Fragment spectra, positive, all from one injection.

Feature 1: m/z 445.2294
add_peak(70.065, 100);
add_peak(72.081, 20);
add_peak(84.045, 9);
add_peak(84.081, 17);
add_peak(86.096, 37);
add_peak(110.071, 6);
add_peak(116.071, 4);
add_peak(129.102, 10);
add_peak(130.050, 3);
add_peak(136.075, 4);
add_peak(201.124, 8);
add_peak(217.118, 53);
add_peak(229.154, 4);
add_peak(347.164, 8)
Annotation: C19H33N4O8+; most likely C19H32N4O8 as [M+H]+. No structure assigned. Confidence 0.97. Observed at 206 s.
Peaks: 70.065 = C4H8N+; 72.081 = C4H10N+; 84.045 = C4H6NO+; 84.081 = C5H10N+; 86.096 = C5H12N+; 110.071 = C5H8N3+; 116.071 = C5H10NO2+; 129.102 = C6H13N2O+; 201.124 = C9H17N2O3+; 217.118 = C9H17N2O4+

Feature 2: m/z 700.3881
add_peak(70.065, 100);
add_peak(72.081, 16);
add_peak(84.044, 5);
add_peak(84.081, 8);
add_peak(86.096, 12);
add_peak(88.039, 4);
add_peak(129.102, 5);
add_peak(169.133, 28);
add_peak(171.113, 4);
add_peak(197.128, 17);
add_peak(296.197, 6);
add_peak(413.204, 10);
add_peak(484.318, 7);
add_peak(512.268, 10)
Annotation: C31H54N7O11+; most likely C31H53N7O11 as [M+H]+. No structure assigned. Likely class: Polypeptides. Confidence 0.96. Observed at 245 s.
Peaks: 70.065 = C4H8N+; 72.081 = C4H10N+; 84.044 = C4H6NO+; 84.081 = C5H10N+; 86.096 = C5H12N+; 129.102 = C6H13N2O+; 169.133 = C9H17N2O+; 197.128 = C10H17N2O2+; 296.197 = C15H26N3O3+; 413.204 = C18H29N4O7+; 512.268 = C18H38N7O10+

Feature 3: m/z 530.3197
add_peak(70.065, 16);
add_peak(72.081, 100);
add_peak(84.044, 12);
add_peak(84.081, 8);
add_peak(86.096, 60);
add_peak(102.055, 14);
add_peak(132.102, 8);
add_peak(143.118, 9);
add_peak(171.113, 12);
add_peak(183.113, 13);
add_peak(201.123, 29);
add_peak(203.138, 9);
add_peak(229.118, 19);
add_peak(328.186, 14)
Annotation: C24H44N5O8+; most likely C24H43N5O8 as [M+H]+. No structure assigned. Likely class: Carboxylic acids and derivatives. Confidence 0.95. Observed at 246 s.
Peaks: 70.065 = C4H8N+; 72.081 = C4H10N+; 84.044 = C4H6NO+; 84.081 = C5H10N+; 86.096 = C5H12N+; 102.055 = C4H8NO2+; 132.102 = C6H14NO2+; 143.118 = C7H15N2O+; 171.113 = C8H15N2O2+; 183.113 = C9H15N2O2+; 201.123 = C9H17N2O3+; 203.138 = C9H19N2O3+; 229.118 = C10H17N2O4+; 328.186 = C15H26N3O5+

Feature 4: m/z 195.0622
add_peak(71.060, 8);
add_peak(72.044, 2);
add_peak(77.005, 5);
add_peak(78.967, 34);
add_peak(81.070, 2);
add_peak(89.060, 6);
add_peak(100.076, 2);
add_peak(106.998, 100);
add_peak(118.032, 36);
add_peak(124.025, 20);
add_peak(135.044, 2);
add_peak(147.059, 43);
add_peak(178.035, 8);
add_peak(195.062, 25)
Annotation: Composition C6H15N2OS2+; not identified further. Confidence 0.99. Observed at 260 s.
Peaks: 71.060 = C3H7N2+; 77.005 = C2H5OS+; 78.967 = CH3S2+; 106.998 = C3H7S2+ (C3H8N2O lost); 118.032 = C4H8NOS+ (C2H7NS lost); 124.025 = C3H10NS2+ (C3H5NO lost); 147.059 = C5H11N2OS+ (CH4S lost); 178.035 = C6H12NOS2+ (NH3 lost); 195.062 = precursor

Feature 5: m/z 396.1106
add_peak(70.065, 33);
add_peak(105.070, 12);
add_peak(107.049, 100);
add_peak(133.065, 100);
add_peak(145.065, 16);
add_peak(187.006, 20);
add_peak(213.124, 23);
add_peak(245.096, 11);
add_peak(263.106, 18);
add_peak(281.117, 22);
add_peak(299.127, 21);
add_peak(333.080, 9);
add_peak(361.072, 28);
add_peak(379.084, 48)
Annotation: Composition C18H22NO7S+; not identified further. Likely class: Furanoid lignans. Confidence 0.98. Observed at 289 s.
Peaks: 105.070 = C8H9+; 107.049 = C7H7O+; 133.065 = C9H9O+; 145.065 = C10H9O+; 187.006 = C7H7O4S+; 299.127 = C18H19O4+ (H3NO3S lost); 333.080 = C17H17O5S+ (CH5NO2 lost); 379.084 = C18H19O7S+ (NH3 lost)

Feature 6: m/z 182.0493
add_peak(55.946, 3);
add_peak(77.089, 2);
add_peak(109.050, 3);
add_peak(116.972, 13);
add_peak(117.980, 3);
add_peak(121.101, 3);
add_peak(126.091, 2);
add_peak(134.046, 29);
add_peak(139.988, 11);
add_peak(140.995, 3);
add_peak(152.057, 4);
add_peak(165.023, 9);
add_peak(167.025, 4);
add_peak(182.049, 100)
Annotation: C6H8N5S+; most likely C6H7N5S as [M+H]+. No structure assigned. Confidence 1.00. Observed at 328 s.
Peaks: 109.050 = C4H5N4+ (C2H3NS lost); 134.046 = C5H4N5+ (CH4S lost); 165.023 = C6H5N4S+ (NH3 lost); 182.049 = precursor
Structure candidates for C6H7N5S [M+H]+, most likely first: 6-Methylthioguanine, CSc1nc(N)nc2[nH]cnc12 0.31; 2-methylsulfanyl-7H-purin-6-amine, CSc1nc(N)c2[nH]cnc2n1 0.20; 8-methylsulfanyl-5H-purin-6-amine, CSC1=NC2C(N)=NC=NC2=N1 0.05; something else 0.44

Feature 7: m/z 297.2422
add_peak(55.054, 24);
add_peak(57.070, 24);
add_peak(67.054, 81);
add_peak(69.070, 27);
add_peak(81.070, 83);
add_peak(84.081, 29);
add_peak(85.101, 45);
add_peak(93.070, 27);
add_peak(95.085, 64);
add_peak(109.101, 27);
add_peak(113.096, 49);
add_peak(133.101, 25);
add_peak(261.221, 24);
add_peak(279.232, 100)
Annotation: [M+H-H2O]+ of FA 18:1;O2, C18H34O4; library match, given at the level the spectrum supports. (fatty acid). Observed at 344 s.
Peaks: 55.054 = C4H7+; 57.070 = C4H9+; 67.054 = C5H7+; 69.070 = C5H9+; 81.070 = C6H9+; 85.101 = C6H13+; 93.070 = C7H9+; 95.085 = C7H11+; 109.101 = C8H13+; 113.096 = C7H13O+; 133.101 = C10H13+; 261.221 = C18H29O+ (2 H2O lost); 279.232 = C18H31O2+ (H2O lost)

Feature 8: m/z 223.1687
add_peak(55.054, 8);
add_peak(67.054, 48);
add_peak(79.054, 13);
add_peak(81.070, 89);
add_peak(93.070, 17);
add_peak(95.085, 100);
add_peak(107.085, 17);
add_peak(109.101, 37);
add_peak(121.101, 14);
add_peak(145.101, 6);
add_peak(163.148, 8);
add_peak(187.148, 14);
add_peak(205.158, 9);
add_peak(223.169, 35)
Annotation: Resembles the [M+H-H2O]+ spectrum of FA 17:2;O (m/z 265.2162); the precursor differs by -C3H6. That gives C14H23O2+. Treat the relationship as a lead only. Observed at 380 s.
Peaks: 55.054 = C4H7+; 67.054 = C5H7+; 79.054 = C6H7+; 81.070 = C6H9+; 93.070 = C7H9+; 95.085 = C7H11+; 107.085 = C8H11+; 109.101 = C8H13+; 121.101 = C9H13+; 145.101 = C11H13+ (C3H10O2 lost); 163.148 = C12H19+ (C2H4O2 lost); 187.148 = C14H19+ (2 H2O lost); 223.169 = precursor

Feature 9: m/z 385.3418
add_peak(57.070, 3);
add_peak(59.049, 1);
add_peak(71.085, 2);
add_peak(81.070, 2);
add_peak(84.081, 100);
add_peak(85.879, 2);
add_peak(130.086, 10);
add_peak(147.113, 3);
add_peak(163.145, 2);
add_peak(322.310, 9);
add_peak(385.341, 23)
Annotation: C22H45N2O3+; most likely C22H44N2O3 as [M+H]+. No structure assigned. Likely class: Carboxylic acids and derivatives. Confidence 0.98. Observed at 426 s.
Peaks: 84.081 = C5H10N+; 130.086 = C6H12NO2+; 322.310 = C21H40NO+ (CH5NO2 lost); 385.341 = precursor
Structure candidates for C22H44N2O3 [M+H]+, most likely first: 2-amino-6-(hexadecanoylamino)hexanoic acid, CCCCCCCCCCCCCCCC(=O)NCCCCC(N)C(=O)O 0.18; Lys-C16:0, CCCCCCCCCCCCCCCC(=O)NC(CCCCN)C(=O)O 0.12; something else 0.70

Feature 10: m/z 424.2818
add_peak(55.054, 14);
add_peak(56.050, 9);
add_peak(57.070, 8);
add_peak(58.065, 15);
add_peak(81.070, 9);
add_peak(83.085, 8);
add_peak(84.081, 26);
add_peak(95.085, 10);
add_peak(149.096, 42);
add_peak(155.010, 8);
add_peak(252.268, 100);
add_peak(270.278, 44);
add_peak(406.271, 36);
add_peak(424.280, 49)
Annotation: C20H43NO6P+; most likely C20H42NO6P as [M+H]+. No structure assigned. Likely class: Glycerophospholipids. Confidence 0.85. Observed at 442 s.
Peaks: 55.054 = C4H7+; 56.050 = C3H6N+; 57.070 = C4H9+; 58.065 = C3H8N+; 81.070 = C6H9+; 83.085 = C6H11+; 84.081 = C5H10N+; 95.085 = C7H11+; 149.096 = C10H13O+; 155.010 = C3H8O5P+; 252.268 = C17H34N+; 270.278 = C17H36NO+; 406.271 = C20H41NO5P+ (H2O lost); 424.280 = precursor

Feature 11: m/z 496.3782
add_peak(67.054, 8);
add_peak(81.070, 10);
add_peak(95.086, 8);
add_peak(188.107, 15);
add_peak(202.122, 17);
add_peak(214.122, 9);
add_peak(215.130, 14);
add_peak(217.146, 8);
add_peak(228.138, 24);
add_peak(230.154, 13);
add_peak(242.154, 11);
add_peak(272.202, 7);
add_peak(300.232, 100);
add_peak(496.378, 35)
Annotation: Composition C32H50NO3+; not identified further. Confidence 0.92. Observed at 544 s.
Peaks: 67.054 = C5H7+; 81.070 = C6H9+; 95.086 = C7H11+; 188.107 = C12H14NO+; 202.122 = C13H16NO+; 214.122 = C14H16NO+; 215.130 = C14H17NO+•; 228.138 = C15H18NO+; 230.154 = C15H20NO+; 242.154 = C16H20NO+; 300.232 = C20H30NO+; 496.378 = precursor

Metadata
Organism: Mus musculus
MS platform: Q Exactive
This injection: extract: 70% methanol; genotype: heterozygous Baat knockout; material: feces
Study: BAAT knockout mouse metabolome
